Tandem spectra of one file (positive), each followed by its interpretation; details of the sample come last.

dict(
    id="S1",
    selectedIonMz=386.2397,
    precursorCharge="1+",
    ms2=[(70.0654,41.1,"C4H8N+"),(72.0810,2.6),(84.0444,6.9,"C4H6NO+"),(84.0808,22.3,"C5H10N+"),(86.0965,4.6,"C5H12N+"),(110.0712,4.2,"C5H8N3+"),(118.0863,27.7,"C5H12NO2+"),(129.0660,2.8),(129.1024,69.3,"C6H13N2O+"),(130.0502,2.6),(130.0865,9.4,"C6H12NO2+"),(130.1057,3.4),(142.9388,2.6),(142.9482,17.5),(147.0766,3.1),(147.1129,8.4,"C6H15N2O2+"),(154.9694,2.5),(156.0767,2.3),(169.0950,2.4),(174.0141,2.6),(174.0383,2.8),(179.1181,4.2,"C10H15N2O+"),(187.1080,100.0,"C8H15N2O3+"),(188.1114,8.3),(191.0769,15.0,"C5H11N4O4+"),(192.0246,3.2),(200.1396,8.7,"C9H18N3O2+"),(207.1131,4.5,"C11H15N2O2+"),(209.1290,3.6),(268.0902,2.6),(290.1083,2.5),(304.1649,5.8,"C16H22N3O3+ (loss of CH10N2O2)"),(370.1968,3.4),(386.2396,5.8,"C17H32N5O5+ precursor")]
)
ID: C17H32N5O5+; most likely C17H31N5O5 as [M+H]+. No structure assigned. Likely class: Polypeptides. Confidence 0.92. tR 0.3 min.
Chance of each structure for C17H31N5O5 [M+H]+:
- CC(NC(=O)C1CCCN1C(=O)C(C)NC(=O)C(N)CCCCN)C(=O)O (in silico), p=14%
- CC(N)C(=O)NC(CCCCN)C(=O)N1CCCC1C(=O)NC(C)C(=O)O (in silico), p=3%
- something else, p=83%

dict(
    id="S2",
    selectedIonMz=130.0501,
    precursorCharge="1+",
    ms2=[(69.0701,7.0),(84.0445,100.0,"C4H6NO+ (loss of CH2O2)"),(85.0478,4.5),(86.0964,71.6),(130.0501,18.3,"C5H8NO3+ precursor")]
)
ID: Ion formula C5H8NO3+; adduct and structure open. May be an in-source fragment. Confidence 0.99. tR 0.3 min.

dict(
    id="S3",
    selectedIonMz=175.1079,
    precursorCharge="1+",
    ms2=[(55.0547,2.6),(60.0560,51.3),(68.9974,2.9),(70.0654,69.2,"C4H8N+"),(71.0687,3.1),(72.0810,100.0,"C4H10N+"),(73.0843,4.4),(86.0964,5.5,"C5H12N+ (loss of C2H3NO3)"),(87.0998,3.4),(111.0078,2.5),(112.0870,6.5),(116.0707,46.7,"C5H10NO2+ (loss of C2H5NO)"),(117.0740,2.5),(118.0863,59.2,"C5H12NO2+ (loss of C2H3NO)"),(119.0897,3.0),(129.0184,6.8),(129.1024,68.0,"C6H13N2O+ (loss of CH2O2)"),(130.0977,17.1),(130.1053,4.3),(139.0028,5.5),(157.1082,4.4),(158.0923,16.2)]
)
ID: Ion formula C7H15N2O3+; adduct and structure open. Confidence 1.00. tR 0.4 min.

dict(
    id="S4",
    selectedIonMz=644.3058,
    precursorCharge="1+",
    ms2=[(56.0500,59.6,"C3H6N+"),(70.0654,100.0,"C4H8N+"),(72.0811,4.0),(84.0809,70.4,"C5H10N+"),(86.0965,5.4,"C5H12N+"),(101.1075,10.7,"C5H13N2+"),(102.0550,3.8),(104.0528,6.7,"C4H10NS+"),(116.0708,6.7,"C5H10NO2+"),(129.1024,71.1,"C6H13N2O+"),(130.0865,27.5,"C6H12NO2+"),(141.1024,5.8,"C7H13N2O+"),(147.1131,42.0,"C6H15N2O2+"),(148.1163,4.1),(155.0814,7.4,"C7H11N2O2+"),(165.0660,5.4,"C8H9N2O2+"),(166.0866,5.4),(169.0975,4.9,"C8H13N2O2+"),(181.1339,5.2,"C10H17N2O+"),(183.0769,8.6,"C8H11N2O3+"),(209.1288,7.3,"C11H17N2O2+"),(226.1550,38.6,"C11H20N3O2+"),(227.1392,6.4,"C11H19N2O3+"),(238.1189,4.4,"C11H16N3O3+"),(244.1655,97.5,"C11H22N3O3+"),(245.1690,10.6),(266.1013,3.6),(266.1133,19.1,"C12H16N3O4+"),(267.1169,3.7),(310.1285,9.3),(315.2028,8.0,"C14H27N4O4+"),(330.1117,50.1,"C13H20N3O5S+"),(331.1145,10.2),(439.0792,3.7),(580.3104,4.5,"C26H42N7O8+ (loss of CH4OS)"),(644.3072,4.5,"C27H46N7O9S+ precursor")]
)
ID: C27H46N7O9S+; most likely C27H45N7O9S as [M+H]+. No structure assigned. Confidence 0.92. tR 0.5 min.

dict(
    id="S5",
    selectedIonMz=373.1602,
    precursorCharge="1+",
    ms2=[(70.0654,29.0,"C4H8N+"),(72.0810,36.3,"C4H10N+"),(81.0337,4.4,"C5H5O+"),(84.0445,15.2,"C4H6NO+"),(84.0808,23.0,"C5H10N+"),(86.0965,37.2,"C5H12N+"),(97.0284,52.5,"C5H5O2+"),(102.0550,6.3,"C4H8NO2+"),(109.0285,6.3,"C6H5O2+"),(110.0714,9.2),(118.0864,24.4,"C5H12NO2+"),(127.0392,6.9,"C6H7O3+"),(129.1024,17.5,"C6H13N2O+"),(130.0864,13.4,"C6H12NO2+"),(143.1181,8.2,"C7H15N2O+"),(147.0765,6.6,"C5H11N2O3+"),(164.0706,10.1,"C9H10NO2+"),(183.1131,59.3,"C9H15N2O2+"),(184.1165,6.1),(192.0658,52.5,"C10H10NO3+"),(193.0697,5.7),(195.1134,7.8,"C10H15N2O2+"),(201.1237,18.5,"C9H17N2O3+"),(211.1080,5.0,"C10H15N2O3+"),(220.0606,7.5),(229.1182,100.0,"C10H17N2O4+"),(230.1219,7.7),(239.1030,5.8,"C11H15N2O4+"),(241.1186,4.8,"C11H17N2O4+"),(253.1165,4.6),(261.1231,5.0,"C14H17N2O3+"),(274.1873,11.7),(307.1284,14.8,"C15H19N2O5+ (loss of CH6O3)"),(325.1402,5.0,"C15H21N2O6+ (loss of CH4O2)"),(337.1392,19.2,"C16H21N2O6+ (loss of 2 H2O)"),(373.1598,4.8,"C16H25N2O8+ precursor")]
)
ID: Tentative composition C16H25N2O8+. Confidence 0.80. tR 0.6 min.

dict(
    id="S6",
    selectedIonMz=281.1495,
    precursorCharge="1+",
    ms2=[(55.0547,4.3,"C4H7+"),(70.0654,3.8),(72.0811,83.9,"C4H10N+"),(73.0844,3.3),(91.0542,2.8),(116.0707,9.9,"C5H10NO2+"),(117.0741,4.4),(119.0493,4.9,"C8H7O+"),(120.0810,3.5),(121.0650,2.6),(136.0760,100.0,"C8H10NO+"),(137.0793,14.7),(165.0547,5.1,"C9H9O3+"),(182.0815,11.3,"C9H12NO3+ (loss of C5H9NO)"),(235.1440,3.1),(281.1497,5.8,"C14H21N2O4+ precursor")]
)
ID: Ion formula C14H21N2O4+; adduct and structure open. Likely class: Carboxylic acids and derivatives. Confidence 1.00. tR 0.6 min.

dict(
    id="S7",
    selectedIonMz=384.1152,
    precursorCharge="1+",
    ms2=[(70.0654,12.1),(72.0810,11.7),(84.0444,2.6),(84.0809,3.6),(85.0284,3.3,"C4H5O2+"),(86.0965,6.7),(98.0602,2.4),(104.0529,6.9),(110.0715,3.9),(120.0810,5.1),(129.1024,3.5),(136.0620,8.3,"C5H6N5+"),(146.0636,11.9),(156.0771,2.1),(162.0775,8.6,"C7H8N5+"),(188.0571,4.0,"C8H6N5O+"),(192.0519,2.0,"C7H6N5O2+"),(206.0676,6.8,"C8H8N5O2+"),(223.1077,2.5),(234.0615,8.0),(252.0727,100.0,"C9H10N5O4+"),(253.0765,10.2),(263.1059,5.3),(286.1514,6.2),(301.1177,10.3),(349.1405,3.5),(384.1150,10.9,"C14H18N5O8+ precursor")]
)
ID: [M+H]+ of C14H17N5O8. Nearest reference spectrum S-N6-succinyladenosine, OCC1OC(n2cnc3c(NC(CC(=O)O)C(=O)O)ncnc32)C(O)C1O; the fit is partial, so an isomer is as likely. tR 0.7 min.

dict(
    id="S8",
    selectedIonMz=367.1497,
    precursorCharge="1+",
    ms2=[(70.0654,6.9,"C4H8N+"),(85.0284,11.4,"C4H5O2+"),(86.0964,14.9,"C5H12N+"),(110.0714,37.6),(130.0654,19.7,"C9H8N+"),(131.0342,6.5,"C5H7O4+"),(132.0811,12.7,"C9H10N+"),(144.0810,31.0,"C10H10N+"),(146.0602,36.3,"C9H8NO+"),(156.0810,26.1,"C11H10N+"),(166.0611,30.2),(168.0808,9.7,"C12H10N+"),(183.0917,11.3,"C12H11N2+"),(188.0709,72.8,"C11H10NO2+"),(189.0742,8.5),(202.0868,15.3,"C12H12NO2+"),(218.0659,11.0,"C8H12NO6+"),(223.1557,8.1),(229.0971,100.0,"C13H13N2O2+"),(230.0814,6.6,"C13H12NO3+"),(230.1005,13.6),(234.1236,18.8),(235.1177,5.7,"C10H19O6+"),(240.1019,6.3,"C15H14NO2+"),(251.1501,39.4),(252.1537,9.4),(254.0811,7.8,"C15H12NO3+"),(258.1123,15.2,"C15H16NO3+"),(271.1071,9.0,"C15H15N2O3+ (loss of C2H8O4)"),(276.1230,15.6,"C15H18NO4+ (loss of C2H5NO3)"),(331.1287,15.6,"C17H19N2O5+ (loss of 2 H2O)"),(332.1131,31.8,"C17H18NO6+ (loss of H2O + NH3)"),(333.1163,6.4),(349.1393,29.1,"C17H21N2O6+ (loss of H2O)"),(350.1423,5.8),(367.1490,5.6,"C17H23N2O7+ precursor")]
)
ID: C17H23N2O7+; most likely C17H22N2O7 as [M+H]+. No structure assigned. Confidence 0.94. tR 1.1 min.
Chance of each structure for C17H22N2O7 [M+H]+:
- 1-beta-D-Glucopyranosyl-L-tryptophan, NC(Cc1cn(C2OC(CO)C(O)C(O)C2O)c2ccccc12)C(=O)O, p=9%
- Tryptophan 2-C-mannoside, NC(Cc1c(C2OC(CO)C(O)C(O)C2O)[nH]c2ccccc12)C(=O)O, p=6%
- something else, p=85%

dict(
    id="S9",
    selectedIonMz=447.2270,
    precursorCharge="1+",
    ms2=[(56.0500,5.2,"C3H6N+"),(70.0654,66.7,"C4H8N+"),(72.0810,13.5,"C4H10N+"),(73.0692,3.1),(74.0603,4.3,"C3H8NO+"),(84.0444,11.5,"C4H6NO+"),(84.0809,7.6,"C5H10N+"),(86.0965,28.6,"C5H12N+"),(98.0601,3.9),(102.0549,16.6,"C4H8NO2+"),(110.0716,6.1,"C5H8N3+"),(129.1025,12.3,"C6H13N2O+"),(130.0502,15.8,"C5H8NO3+"),(130.0861,3.8),(147.0765,6.0,"C5H11N2O3+"),(149.1733,3.7),(157.1335,10.0,"C8H17N2O+"),(159.0916,8.2,"C10H11N2+"),(166.0534,28.2,"C5H12NO3S+"),(171.0762,7.5,"C7H11N2O3+"),(171.1125,3.6),(173.9311,3.7),(199.1081,24.7,"C9H15N2O3+"),(243.1339,7.2,"C11H19N2O4+"),(257.9907,4.1),(263.1059,100.0,"C10H19N2O4S+"),(264.1091,8.3),(272.0335,3.6),(311.3499,4.6),(398.1849,4.8),(415.8060,4.1)]
)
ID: C19H35N4O6S+; most likely C19H34N4O6S as [M+H]+. No structure assigned. Confidence 0.98. tR 1.4 min.

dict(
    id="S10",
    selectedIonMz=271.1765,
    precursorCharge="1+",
    ms2=[(57.9208,2.3),(58.9204,2.4),(67.9075,2.6),(70.0654,45.1,"C4H8N+"),(72.0810,7.0,"C4H10N+"),(76.9846,2.6),(84.0444,4.9,"C4H6NO+"),(84.0809,5.8,"C5H10N+"),(86.0965,37.8,"C5H12N+"),(87.0440,3.0,"C4H7O2+"),(98.0601,6.4,"C5H8NO+"),(105.0700,50.5,"C8H9+"),(112.0869,16.9,"C5H10N3+"),(126.0551,11.2,"C6H8NO2+"),(129.1023,5.3,"C6H13N2O+"),(158.0923,4.4,"C6H12N3O2+"),(175.1186,5.3,"C6H15N4O2+ (loss of C6H8O)"),(176.9415,3.7),(179.1187,4.7,"C10H15N2O+ (loss of C2H8N2O2)"),(186.1238,6.1,"C8H16N3O2+ (loss of C4H7NO)"),(192.9110,5.0),(194.2052,3.1),(207.1134,4.5,"C11H15N2O2+ (loss of CH8N2O)"),(220.9059,3.1),(225.1233,6.6,"C11H17N2O3+ (loss of CH6N2)"),(225.1710,8.1,"C11H21N4O+ (loss of CH2O2)"),(228.1707,13.2,"C11H22N3O2+ (loss of HNCO)"),(245.0109,2.8),(248.8995,6.8),(254.1489,5.4),(266.7380,3.3),(271.1763,100.0,"C12H23N4O3+ precursor")]
)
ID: C12H23N4O3+; most likely C12H22N4O3 as [M+H]+. No structure assigned. Confidence 0.82. tR 1.4 min.

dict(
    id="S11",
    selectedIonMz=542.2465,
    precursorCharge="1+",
    ms2=[(69.9825,4.3),(70.0654,100.0,"C4H8N+"),(72.0809,6.4,"C4H10N+"),(84.0444,12.3,"C4H6NO+"),(84.0808,4.1,"C5H10N+"),(86.0965,8.1,"C5H12N+"),(169.1336,69.6,"C9H17N2O+"),(170.1369,6.1),(197.1289,16.2,"C10H17N2O2+"),(211.1072,5.5,"C10H15N2O3+"),(302.1711,21.3,"C13H24N3O5+"),(303.1745,5.9),(327.3870,4.8),(328.9485,4.7),(338.1356,9.9,"C15H20N3O6+"),(371.0613,5.6),(469.8669,5.4),(483.3135,6.1),(520.9505,5.3),(527.3453,5.4)]
)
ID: C23H36N5O10+; most likely C23H35N5O10 as [M+H]+. No structure assigned. Confidence 0.91. tR 1.5 min.
Chance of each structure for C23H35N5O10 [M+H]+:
- CC(C)C(NC(=O)C1CCCN1C(=O)C(CCC(=O)O)NC(=O)C1CCC(=O)N1)C(=O)NC(CO)C(=O)O (in silico), p=19%
- something else, p=81%

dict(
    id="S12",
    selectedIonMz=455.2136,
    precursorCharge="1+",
    ms2=[(70.0654,85.4,"C4H8N+"),(71.0687,3.9),(84.0444,10.1,"C4H6NO+"),(169.1335,7.0,"C9H17N2O+"),(195.0768,3.3),(215.1389,100.0,"C10H19N2O3+"),(216.1425,11.8),(241.0817,2.5)]
)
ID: Ion formula C20H31N4O8+; adduct and structure open. Confidence 0.96. tR 2.1 min.

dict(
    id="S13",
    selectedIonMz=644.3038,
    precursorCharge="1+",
    ms2=[(70.0654,100.0,"C4H8N+"),(71.0688,5.2),(72.0810,5.8,"C4H10N+"),(84.0445,5.5,"C4H6NO+"),(84.0808,2.8),(86.0965,9.0,"C5H12N+"),(97.0761,4.3,"C5H9N2+"),(101.0710,6.0,"C4H9N2O+"),(125.0711,55.0,"C6H9N2O+"),(126.0745,3.2),(129.1025,2.9),(130.0654,6.5,"C9H8N+"),(133.0610,7.8,"C4H9N2O3+"),(159.0917,26.3,"C10H11N2+"),(160.0948,3.0),(170.0599,3.5),(183.1129,4.4,"C9H15N2O2+"),(187.0873,2.7),(227.0664,2.9),(228.1342,7.7,"C10H18N3O3+"),(229.1183,5.6,"C10H17N2O4+"),(244.0927,6.1,"C9H14N3O5+"),(256.1443,24.0,"C15H18N3O+"),(257.1481,3.9),(284.1392,17.5,"C16H18N3O2+"),(285.0869,3.7),(285.1430,3.9),(399.1664,7.0)]
)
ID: C30H42N7O9+; most likely C30H41N7O9 as [M+H]+. No structure assigned. Confidence 0.91. tR 2.6 min.
Chance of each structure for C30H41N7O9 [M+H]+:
- CC(C)C(NC(=O)C(CCC(N)=O)NC(=O)C(CC(=O)O)NC(=O)C(Cc1c[nH]c2ccccc12)NC(=O)C1CCCN1)C(=O)O (in silico), p=19%
- something else, p=81%

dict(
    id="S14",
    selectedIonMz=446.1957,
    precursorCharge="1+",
    ms2=[(56.0500,5.9,"C3H6N+"),(70.0654,100.0,"C4H8N+"),(71.0688,3.5),(72.0810,17.2,"C4H10N+"),(84.0445,3.0),(84.0808,6.2,"C5H10N+"),(86.0965,51.3,"C5H12N+"),(103.0754,3.6),(110.0712,6.5,"C5H8N3+"),(116.0707,5.4,"C5H10NO2+"),(118.0864,3.6),(120.0810,11.9,"C8H10N+"),(126.0551,8.6,"C6H8NO2+"),(129.1024,6.3,"C6H13N2O+"),(138.0552,3.7),(154.0498,14.8,"C7H8NO3+"),(169.1336,2.8),(183.1494,13.1,"C10H19N2O+"),(184.0606,3.1),(187.1444,3.9),(202.0714,14.8,"C8H12NO5+"),(211.1441,6.5,"C11H19N2O2+"),(215.1387,3.7),(217.1336,7.5,"C13H17N2O+"),(218.0482,4.3,"C8H12NO4S+"),(223.1075,2.9),(229.1546,19.8,"C11H21N2O3+"),(230.1581,3.4),(231.1699,4.2,"C11H23N2O3+"),(244.1294,3.7),(245.1282,7.5,"C14H17N2O2+"),(287.1056,6.4,"C12H19N2O4S+"),(300.1916,6.0,"C14H26N3O4+"),(358.2128,2.8),(382.1974,10.8,"C18H28N3O6+ (loss of CH4OS)"),(400.1900,3.4)]
)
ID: C19H32N3O7S+; most likely C19H31N3O7S as [M+H]+. No structure assigned. Confidence 0.91. tR 2.7 min.

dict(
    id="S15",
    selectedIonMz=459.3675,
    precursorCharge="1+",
    ms2=[(55.0547,3.9),(57.0704,2.1),(69.0702,4.3,"C5H9+"),(81.0701,2.0),(83.0858,2.8),(89.0598,4.4),(95.0854,7.5,"C7H11+"),(99.0442,2.5),(107.0857,3.8),(109.1016,2.2),(119.0858,42.5,"C9H11+"),(121.1014,2.4),(133.0863,3.8),(135.0806,10.3,"C9H11O+"),(184.8894,3.3),(309.2787,100.0,"C20H37O2+"),(310.2819,21.8),(352.3402,2.0)]
)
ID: C26H51O6+; most likely C26H50O6 as [M+H]+. No structure assigned. Confidence 0.96. tR 7.0 min.

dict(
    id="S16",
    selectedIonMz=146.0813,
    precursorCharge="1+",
    ms2=[(53.0391,10.1,"C4H5+ (loss of C2H7NO3)"),(55.0547,16.3,"C4H7+ (loss of C2H5NO3)"),(57.0340,12.0,"C3H5O+ (loss of C3H7NO2)"),(67.0546,13.1,"C5H7+ (loss of CH5NO3)"),(69.0338,10.2,"C4H5O+ (loss of C2H7NO2)"),(71.0494,30.1,"C4H7O+ (loss of C2H5NO2)"),(72.0446,10.8,"C3H6NO+ (loss of C3H6O2)"),(72.0811,17.3,"C4H10N+ (loss of C2H2O3)"),(74.0603,8.2,"C3H8NO+ (loss of C3H4O2)"),(80.0496,22.3,"C5H6N+ (loss of CH6O3)"),(81.0336,69.8,"C5H5O+ (loss of CH7NO2)"),(82.0652,34.7,"C5H8N+ (loss of CH2O2 + H2O)"),(83.0492,60.1,"C5H7O+ (loss of CH5NO2)"),(84.0445,18.4,"C4H6NO+ (loss of C2H6O2)"),(84.0808,10.6,"C5H10N+ (loss of CH2O3)"),(85.0285,30.5,"C4H5O2+ (loss of C2H7NO)"),(86.0602,18.2,"C4H8NO+ (loss of C2H4O2)"),(97.0077,13.2),(98.0602,8.8,"C5H8NO+ (loss of CH4O2)"),(99.0441,100.0,"C5H7O2+ (loss of CH5NO)"),(100.0475,10.5),(100.0757,24.4,"C5H10NO+ (loss of CH2O2)"),(100.1121,63.4),(101.1155,7.6),(110.0601,62.1,"C6H8NO+ (loss of 2 H2O)"),(111.0441,68.8,"C6H7O2+ (loss of H2O + NH3)"),(118.0653,6.5),(118.9675,9.3),(122.0193,9.7),(123.9648,16.1),(127.0393,25.0),(128.0194,9.1),(128.0708,81.6,"C6H10NO2+ (loss of H2O)"),(129.0548,44.4,"C6H9O3+ (loss of NH3)"),(130.0084,7.5),(146.0813,85.8,"C6H12NO3+ precursor")]
)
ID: Ion formula C6H12NO3+; adduct and structure open. Confidence 0.95. tR 9.5 min.

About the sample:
Organism: Lactobacillus acidophilus
Instrument: Q Exactive
Preparation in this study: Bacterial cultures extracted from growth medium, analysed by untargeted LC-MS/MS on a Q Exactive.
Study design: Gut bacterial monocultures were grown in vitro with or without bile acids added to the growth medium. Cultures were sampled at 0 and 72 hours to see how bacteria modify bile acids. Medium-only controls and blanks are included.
Run details: material: bacterial culture; time: 0 h; strain: G000011985 | Lactobacillus acidophilus ATCC 832; treatment: no bile acids (control)
Project: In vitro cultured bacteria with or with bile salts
Keywords: Bile acids, Mono-culture
Accession: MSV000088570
